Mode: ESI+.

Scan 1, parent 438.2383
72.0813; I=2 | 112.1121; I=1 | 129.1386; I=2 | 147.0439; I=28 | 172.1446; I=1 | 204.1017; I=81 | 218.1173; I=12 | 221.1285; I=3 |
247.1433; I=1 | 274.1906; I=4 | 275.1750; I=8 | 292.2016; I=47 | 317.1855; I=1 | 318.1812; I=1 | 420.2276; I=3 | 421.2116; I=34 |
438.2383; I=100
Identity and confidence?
Fragments: 421.2116 C25H29N2O4+, 292.2016 C16H26N3O2+, 204.1017 C12H14NO2+, 147.0439 C9H7O2+. Ion formula C25H32N3O4+; adduct and structure open. Confidence 1.00. Observed at 262 s.

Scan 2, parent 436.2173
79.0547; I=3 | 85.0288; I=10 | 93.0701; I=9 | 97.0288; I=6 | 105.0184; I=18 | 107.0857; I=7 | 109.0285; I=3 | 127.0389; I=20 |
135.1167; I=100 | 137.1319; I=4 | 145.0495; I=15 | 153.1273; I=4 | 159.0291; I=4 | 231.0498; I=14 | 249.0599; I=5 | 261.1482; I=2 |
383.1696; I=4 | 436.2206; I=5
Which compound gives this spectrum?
Fragments: 145.0495 C6H9O4+, 135.1167 C10H15+, 127.0389 C6H7O3+. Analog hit: 2-(hydroxymethyl)-6-[4-(hydroxymethyl)-1-propan-2-ylcyclohex-3-en-1-yl]oxyoxane-3,4,5-triol | CC(C)C1(OC2OC(CO)C(O)C(O)C2O)CC=C(CO)CC1 | [M+NH4]+ | delta +86.0004 | +C3H2O3. That gives C19H30O10 ([M+NH4]+). The link is tentative. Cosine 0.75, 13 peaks. Observed at 264 s.

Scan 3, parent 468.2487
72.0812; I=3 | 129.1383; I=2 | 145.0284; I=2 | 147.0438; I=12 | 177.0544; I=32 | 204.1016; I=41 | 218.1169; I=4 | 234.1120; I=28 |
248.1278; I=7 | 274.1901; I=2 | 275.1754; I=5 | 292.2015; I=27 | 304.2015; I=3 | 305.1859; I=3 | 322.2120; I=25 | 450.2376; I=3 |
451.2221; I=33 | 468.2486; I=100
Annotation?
Assigned ions: 451.2221 C26H31N2O5+, 204.1016 C12H14NO2+. Ion formula C26H34N3O5+; adduct and structure open. Confidence 1.00. Observed at 264 s.

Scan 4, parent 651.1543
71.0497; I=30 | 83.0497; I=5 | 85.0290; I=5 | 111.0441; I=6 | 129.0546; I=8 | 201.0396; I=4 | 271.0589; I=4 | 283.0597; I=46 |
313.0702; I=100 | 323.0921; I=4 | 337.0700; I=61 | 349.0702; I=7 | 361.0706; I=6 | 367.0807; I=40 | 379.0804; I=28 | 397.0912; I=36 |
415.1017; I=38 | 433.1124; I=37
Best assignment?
Main product ions: 367.0807 C20H15O7+, 337.0700 C19H13O6+, 313.0702 C17H13O6+, 283.0597 C16H11O5+. Ion formula C29H31O17+; adduct and structure open. Confidence 0.98. Observed at 265 s.

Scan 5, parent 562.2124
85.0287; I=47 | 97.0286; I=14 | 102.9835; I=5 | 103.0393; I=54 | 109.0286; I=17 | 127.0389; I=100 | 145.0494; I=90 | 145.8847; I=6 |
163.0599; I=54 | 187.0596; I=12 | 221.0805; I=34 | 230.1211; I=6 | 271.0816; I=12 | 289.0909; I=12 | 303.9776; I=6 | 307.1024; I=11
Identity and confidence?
Fragments: 145.0494 C6H9O4+, 127.0389 C6H7O3+, 103.0393 C4H7O3+. Best ion formula, uncertain: C24H36NO14+. Confidence 0.72. Observed at 270 s.

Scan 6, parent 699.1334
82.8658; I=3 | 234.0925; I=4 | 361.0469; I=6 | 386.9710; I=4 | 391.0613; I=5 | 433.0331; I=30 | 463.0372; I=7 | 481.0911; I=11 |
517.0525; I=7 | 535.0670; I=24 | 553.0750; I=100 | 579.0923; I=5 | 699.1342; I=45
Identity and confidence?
Unassigned. Observed at 273 s.

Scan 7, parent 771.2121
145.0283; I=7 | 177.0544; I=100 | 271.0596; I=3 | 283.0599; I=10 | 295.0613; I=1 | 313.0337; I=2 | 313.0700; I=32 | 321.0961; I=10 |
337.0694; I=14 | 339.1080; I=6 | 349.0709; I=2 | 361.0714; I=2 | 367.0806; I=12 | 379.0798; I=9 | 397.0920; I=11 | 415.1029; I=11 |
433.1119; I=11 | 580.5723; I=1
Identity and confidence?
Peaks explained: 337.0694 C19H13O6+, 313.0700 C17H13O6+, 177.0544 C10H9O3+. Ion formula C37H39O18+; adduct and structure open. Confidence 1.00. Observed at 274 s.

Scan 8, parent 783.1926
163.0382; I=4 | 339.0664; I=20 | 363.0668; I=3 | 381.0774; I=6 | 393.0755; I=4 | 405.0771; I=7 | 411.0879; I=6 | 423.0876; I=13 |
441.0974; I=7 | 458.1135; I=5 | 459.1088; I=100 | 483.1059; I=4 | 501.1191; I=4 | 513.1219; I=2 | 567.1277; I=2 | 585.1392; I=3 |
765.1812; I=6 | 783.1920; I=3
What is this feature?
Unknown. Observed at 276 s.

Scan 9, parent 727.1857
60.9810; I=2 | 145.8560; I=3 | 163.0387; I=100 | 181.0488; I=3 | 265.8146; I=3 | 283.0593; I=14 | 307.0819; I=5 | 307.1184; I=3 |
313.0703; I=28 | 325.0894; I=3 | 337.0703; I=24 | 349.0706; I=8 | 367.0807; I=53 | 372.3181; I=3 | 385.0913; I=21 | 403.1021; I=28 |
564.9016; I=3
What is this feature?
Fragment formulas: 367.0807 C20H15O7+, 163.0387 C9H7O3+. Ion C35H35O17+, likely [M+H]+ of C35H34O17; structure open. Confidence 0.98. Observed at 277 s.
Structure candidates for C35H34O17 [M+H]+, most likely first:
- O=C(C=Cc1ccc(O)c(O)c1)OCC1OC(OC2C(c3c(O)cc4oc(-c5ccc(O)cc5)cc(=O)c4c3O)OCC(O)C2O)C(O)C(O)C1O (in silico) 0.17
- other 0.83

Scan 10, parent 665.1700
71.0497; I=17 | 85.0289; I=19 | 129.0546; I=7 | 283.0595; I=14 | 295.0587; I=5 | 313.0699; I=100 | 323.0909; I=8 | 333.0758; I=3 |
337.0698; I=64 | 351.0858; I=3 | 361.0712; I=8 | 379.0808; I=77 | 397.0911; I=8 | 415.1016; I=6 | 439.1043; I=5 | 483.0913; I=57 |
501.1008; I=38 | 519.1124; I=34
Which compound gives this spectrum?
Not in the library, but it fragments like isovitexin 2''-O-rhamnoside (CC1OC(OC2C(c3c(O)cc4oc(-c5ccc(O)cc5)cc(=O)c4c3O)OC(CO)C(O)C2O)C(O)C(O)C1O) offset by +86.0004 = +C3H2O3. Likely C30H32O17, observed as [M+H]+. Treat the relationship as a lead only. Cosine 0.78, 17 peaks. Observed at 278 s.

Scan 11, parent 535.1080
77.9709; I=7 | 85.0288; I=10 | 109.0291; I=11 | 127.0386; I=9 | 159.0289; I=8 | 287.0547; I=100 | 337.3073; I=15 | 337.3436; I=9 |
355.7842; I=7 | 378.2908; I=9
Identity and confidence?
Fragment formulas: 287.0547 C15H11O6+, 127.0386 C6H7O3+, 109.0291 C6H5O2+, 85.0288 C4H5O2+. Ion C24H23O14+, likely [M+H]+ of C24H22O14; structure open. Confidence 0.91. Observed at 280 s.

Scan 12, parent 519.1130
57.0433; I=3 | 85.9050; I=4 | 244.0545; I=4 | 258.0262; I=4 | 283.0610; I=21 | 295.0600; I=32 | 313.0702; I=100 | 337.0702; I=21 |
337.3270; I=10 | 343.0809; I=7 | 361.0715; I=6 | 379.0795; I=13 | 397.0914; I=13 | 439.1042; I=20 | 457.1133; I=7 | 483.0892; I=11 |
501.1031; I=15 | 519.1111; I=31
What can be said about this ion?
Fragment formulas: 337.0702 C19H13O6+, 313.0702 C17H13O6+, 295.0600 C17H11O5+, 283.0610 C16H11O5+. Ion C24H23O13+, likely [M+H]+ of C24H22O13; structure open. Confidence 0.97. Observed at 281 s.

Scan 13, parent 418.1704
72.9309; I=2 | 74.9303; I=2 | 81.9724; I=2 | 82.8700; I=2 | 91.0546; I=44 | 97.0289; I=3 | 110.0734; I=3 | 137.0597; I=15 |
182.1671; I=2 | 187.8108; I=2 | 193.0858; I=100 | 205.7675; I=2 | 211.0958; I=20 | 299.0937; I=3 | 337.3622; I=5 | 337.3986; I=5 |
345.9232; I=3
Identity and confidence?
Main product ions: 211.0958 C11H15O4+, 193.0858 C11H13O3+, 137.0597 C8H9O2+, 91.0546 C7H7+. Ion C18H28NO10+, likely [M+NH4]+ of C18H24O10; structure open. Likely class: Organooxygen compounds. Confidence 0.96. Observed at 281 s.

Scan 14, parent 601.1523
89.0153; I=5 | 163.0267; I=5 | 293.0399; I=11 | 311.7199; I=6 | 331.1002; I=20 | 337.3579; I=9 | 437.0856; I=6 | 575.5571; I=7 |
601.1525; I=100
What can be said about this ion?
Fragments: 437.0856 C21H18NaO9+, 331.1002 C12H20NaO9+. Ion formula C27H30NaO14+; adduct and structure open. Confidence 0.94. Observed at 282 s.
Structure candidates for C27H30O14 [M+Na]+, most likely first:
- CC1OC(OC2C(Oc3ccc(-c4coc5cc(O)cc(O)c5c4=O)cc3)OC(CO)C(O)C2O)C(O)C(O)C1O 0.11
- CC1OC(OCC2OC(Oc3cc(O)c4c(=O)c(O)c(-c5ccccc5)oc4c3)C(O)C(O)C2O)C(O)C(O)C1O 0.08
- O=c1cc(-c2ccc(O)cc2)oc2cc(OC3OC(CO)C(O)C(O)C3OC3OCC(O)(CCO)C3O)cc(O)c12 0.04
- other 0.77

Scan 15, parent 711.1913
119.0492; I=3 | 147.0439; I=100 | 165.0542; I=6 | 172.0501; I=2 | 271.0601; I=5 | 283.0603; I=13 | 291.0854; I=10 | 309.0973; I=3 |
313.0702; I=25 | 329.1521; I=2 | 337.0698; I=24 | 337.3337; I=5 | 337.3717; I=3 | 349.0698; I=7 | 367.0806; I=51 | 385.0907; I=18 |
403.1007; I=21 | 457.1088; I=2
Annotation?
Fragment formulas: 367.0806 C20H15O7+, 337.0698 C19H13O6+, 313.0702 C17H13O6+, 147.0439 C9H7O2+. Ion C35H35O16+, likely [M+H]+ of C35H34O16; structure open. Confidence 0.99. Observed at 287 s.

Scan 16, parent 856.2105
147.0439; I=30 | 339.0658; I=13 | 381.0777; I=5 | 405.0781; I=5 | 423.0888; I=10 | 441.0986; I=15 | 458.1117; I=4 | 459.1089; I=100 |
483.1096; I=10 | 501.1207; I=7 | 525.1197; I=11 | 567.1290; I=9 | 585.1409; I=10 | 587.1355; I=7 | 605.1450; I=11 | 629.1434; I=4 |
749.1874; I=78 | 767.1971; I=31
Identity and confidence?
Unknown. Observed at 290 s.

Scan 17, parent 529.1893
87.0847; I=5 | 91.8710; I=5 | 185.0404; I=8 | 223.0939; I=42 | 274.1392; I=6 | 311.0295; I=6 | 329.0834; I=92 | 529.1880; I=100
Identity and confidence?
Main product ions: 329.0834 C12H18NaO9+, 223.0939 C10H16NaO4+. Ion C22H34NaO13+, likely [M+Na]+ of C22H34O13; structure open. Likely class: Saccharolipids. Confidence 0.97. Observed at 290 s.

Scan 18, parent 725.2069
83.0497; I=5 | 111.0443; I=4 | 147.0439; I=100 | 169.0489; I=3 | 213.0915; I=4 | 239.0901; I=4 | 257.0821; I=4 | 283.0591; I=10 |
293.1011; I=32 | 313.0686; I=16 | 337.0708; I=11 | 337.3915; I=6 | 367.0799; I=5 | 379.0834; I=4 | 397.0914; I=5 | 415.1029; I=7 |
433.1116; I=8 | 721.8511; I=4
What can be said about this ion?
Fragment formulas: 337.0708 C19H13O6+, 293.1011 C15H17O6+, 147.0439 C9H7O2+. Ion C36H37O16+, likely [M+H]+ of C36H36O16; structure open. Confidence 0.91. Observed at 301 s.
Structure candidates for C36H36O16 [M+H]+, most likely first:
- CC1OC(OC2C(c3c(O)cc4oc(-c5ccc(O)cc5)cc(=O)c4c3O)OC(CO)C(O)C2O)C(O)C(O)C1OC(=O)C=Cc1ccc(O)cc1 (in silico) 0.13
- other 0.87

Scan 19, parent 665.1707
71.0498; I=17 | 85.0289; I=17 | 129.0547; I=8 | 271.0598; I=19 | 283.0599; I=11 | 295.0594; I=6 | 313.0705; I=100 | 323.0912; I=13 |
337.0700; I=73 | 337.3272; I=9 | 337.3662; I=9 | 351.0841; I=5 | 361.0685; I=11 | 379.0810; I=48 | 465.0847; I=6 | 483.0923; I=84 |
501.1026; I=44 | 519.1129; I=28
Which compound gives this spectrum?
Assigned ions: 483.0923 C24H19O11+, 313.0705 C17H13O6+. Ion C30H33O17+, likely [M+H]+ of C30H32O17; structure open. Confidence 0.98. Observed at 302 s.
Structure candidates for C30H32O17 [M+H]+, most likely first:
- CC1OC(OC2C(c3c(O)cc4oc(-c5ccc(O)cc5)cc(=O)c4c3O)OC(COC(=O)CC(=O)O)C(O)C2O)C(O)C(O)C1O (in silico) 0.14
- other 0.86

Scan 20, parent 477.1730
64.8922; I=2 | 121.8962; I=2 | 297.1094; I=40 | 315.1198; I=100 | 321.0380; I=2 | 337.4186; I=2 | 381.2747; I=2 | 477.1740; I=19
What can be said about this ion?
Main product ions: 315.1198 C16H20NaO5+, 297.1094 C16H18NaO4+. Ion formula C22H30NaO10+; adduct and structure open. Confidence 0.94. Observed at 308 s.

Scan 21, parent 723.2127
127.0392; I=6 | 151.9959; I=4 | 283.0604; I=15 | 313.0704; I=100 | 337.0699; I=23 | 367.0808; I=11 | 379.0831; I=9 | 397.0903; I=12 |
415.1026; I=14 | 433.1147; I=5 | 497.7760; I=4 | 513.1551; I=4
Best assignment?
Peaks explained: 415.1026 C21H19O9+, 337.0699 C19H13O6+, 313.0704 C17H13O6+, 283.0604 C16H11O5+. Ion formula C33H39O18+; adduct and structure open. Confidence 0.97. Observed at 311 s.

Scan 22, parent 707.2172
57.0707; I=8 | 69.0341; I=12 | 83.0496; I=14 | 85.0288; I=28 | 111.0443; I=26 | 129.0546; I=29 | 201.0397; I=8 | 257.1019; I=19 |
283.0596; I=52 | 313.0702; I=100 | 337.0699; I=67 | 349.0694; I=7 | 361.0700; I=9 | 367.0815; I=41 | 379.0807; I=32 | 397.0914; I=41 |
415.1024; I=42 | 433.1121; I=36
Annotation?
Fragments: 337.0699 C19H13O6+, 313.0702 C17H13O6+. Ion C33H39O17+, likely [M+H]+ of C33H38O17; structure open. Likely class: Flavonoids. Confidence 0.70. Observed at 334 s.

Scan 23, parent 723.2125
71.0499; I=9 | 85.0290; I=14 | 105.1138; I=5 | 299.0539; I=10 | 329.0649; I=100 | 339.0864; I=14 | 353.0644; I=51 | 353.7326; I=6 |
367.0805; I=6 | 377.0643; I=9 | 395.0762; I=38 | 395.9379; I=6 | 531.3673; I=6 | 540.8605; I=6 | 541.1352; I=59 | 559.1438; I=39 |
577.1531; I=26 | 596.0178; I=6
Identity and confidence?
Fragment formulas: 559.1438 C27H27O13+, 541.1352 C27H25O12+, 353.0644 C19H13O7+, 329.0649 C17H13O7+. Best ion formula, uncertain: C33H39O18+. Confidence 0.76. Observed at 341 s.

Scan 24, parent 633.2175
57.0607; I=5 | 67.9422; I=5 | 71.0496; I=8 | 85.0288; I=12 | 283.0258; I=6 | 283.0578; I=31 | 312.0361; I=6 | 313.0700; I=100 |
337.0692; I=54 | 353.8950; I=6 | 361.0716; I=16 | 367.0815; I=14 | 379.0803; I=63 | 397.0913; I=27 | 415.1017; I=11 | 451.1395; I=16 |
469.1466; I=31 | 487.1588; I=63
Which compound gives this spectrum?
Main product ions: 487.1588 C25H27O10+, 313.0700 C17H13O6+. Ion C31H37O14+, likely [M+H]+ of C31H36O14; structure open. Confidence 0.92. Observed at 357 s.

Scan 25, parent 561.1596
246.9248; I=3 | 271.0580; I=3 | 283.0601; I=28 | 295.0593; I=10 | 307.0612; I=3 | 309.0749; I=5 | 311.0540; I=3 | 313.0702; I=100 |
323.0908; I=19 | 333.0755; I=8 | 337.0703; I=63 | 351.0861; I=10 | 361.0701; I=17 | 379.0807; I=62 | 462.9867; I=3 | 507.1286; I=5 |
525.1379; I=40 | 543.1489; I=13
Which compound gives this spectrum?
Peaks explained: 337.0703 C19H13O6+, 313.0702 C17H13O6+. Ion C27H29O13+, likely [M+H]+ of C27H28O13; structure open. Likely class: Flavonoids. Confidence 0.97. Observed at 357 s.

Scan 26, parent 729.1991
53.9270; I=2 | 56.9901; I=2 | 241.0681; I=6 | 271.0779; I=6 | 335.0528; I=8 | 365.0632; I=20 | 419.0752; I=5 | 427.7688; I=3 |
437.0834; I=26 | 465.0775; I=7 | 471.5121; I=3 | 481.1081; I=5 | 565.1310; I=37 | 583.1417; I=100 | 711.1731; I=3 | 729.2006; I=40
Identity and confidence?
Fragments: 583.1417 C27H28NaO13+, 565.1310 C27H26NaO12+. Ion C33H38NaO17+, likely [M+Na]+ of C33H38O17; structure open. Confidence 0.94. Observed at 357 s.

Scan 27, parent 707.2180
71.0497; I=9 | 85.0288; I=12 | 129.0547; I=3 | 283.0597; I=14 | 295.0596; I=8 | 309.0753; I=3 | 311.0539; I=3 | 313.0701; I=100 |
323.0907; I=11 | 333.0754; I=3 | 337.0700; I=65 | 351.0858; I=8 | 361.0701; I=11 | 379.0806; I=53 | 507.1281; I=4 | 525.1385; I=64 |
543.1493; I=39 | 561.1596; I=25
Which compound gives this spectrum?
Peaks explained: 337.0700 C19H13O6+, 313.0701 C17H13O6+. Ion C33H39O17+, likely [M+H]+ of C33H38O17; structure open. Likely class: Flavonoids. Confidence 0.94. Observed at 358 s.

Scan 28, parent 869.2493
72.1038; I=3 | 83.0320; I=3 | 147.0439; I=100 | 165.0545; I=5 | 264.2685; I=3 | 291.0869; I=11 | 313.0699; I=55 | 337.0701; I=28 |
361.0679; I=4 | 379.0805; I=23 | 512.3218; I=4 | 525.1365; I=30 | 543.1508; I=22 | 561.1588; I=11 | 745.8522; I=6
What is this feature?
Unassigned. Observed at 366 s.

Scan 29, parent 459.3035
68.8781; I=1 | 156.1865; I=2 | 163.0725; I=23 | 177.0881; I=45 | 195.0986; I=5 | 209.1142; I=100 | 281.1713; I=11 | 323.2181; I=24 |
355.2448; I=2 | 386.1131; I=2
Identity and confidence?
Unassigned. Observed at 439 s.

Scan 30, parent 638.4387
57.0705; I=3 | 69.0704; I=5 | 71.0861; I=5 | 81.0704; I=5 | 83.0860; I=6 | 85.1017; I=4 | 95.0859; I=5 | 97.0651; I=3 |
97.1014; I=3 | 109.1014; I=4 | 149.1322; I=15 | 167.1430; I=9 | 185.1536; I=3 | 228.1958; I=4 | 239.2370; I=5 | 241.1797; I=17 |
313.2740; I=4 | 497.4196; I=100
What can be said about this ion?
Main product ions: 497.4196 C30H57O5+, 241.1797 C14H25O3+. Ion formula C32H65NO9P+; adduct and structure open. Likely class: Glycerophospholipids. Confidence 1.00. Observed at 446 s.

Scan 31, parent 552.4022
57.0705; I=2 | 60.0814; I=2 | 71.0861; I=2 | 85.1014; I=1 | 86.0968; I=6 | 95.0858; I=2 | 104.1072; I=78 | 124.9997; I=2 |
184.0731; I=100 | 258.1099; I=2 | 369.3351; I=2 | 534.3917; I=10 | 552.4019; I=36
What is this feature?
Fragments: 534.3917 C28H57NO6P+, 184.0731 C5H15NO4P+, 104.1072 C5H14NO+, 86.0968 C5H12N+. LPC 20:0, C28H58NO7P, [M+H]+; lysophosphatidylcholine by its class-specific fragments. Observed at 459 s.

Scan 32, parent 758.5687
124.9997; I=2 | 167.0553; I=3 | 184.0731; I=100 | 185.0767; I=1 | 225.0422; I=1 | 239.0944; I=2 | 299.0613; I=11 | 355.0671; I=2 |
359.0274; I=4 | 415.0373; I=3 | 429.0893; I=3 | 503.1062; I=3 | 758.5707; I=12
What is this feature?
[M+H]+ of PC 34:2, C42H80NO8P (rule-based lipid annotation). Sum composition; the individual chains are not resolved. Observed at 497 s.

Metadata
Source: Oxalis triangularis
Mass spectrometer: Orbitrap Fusion
Material: flower
Setting: botanical garden, adult live plants
Project: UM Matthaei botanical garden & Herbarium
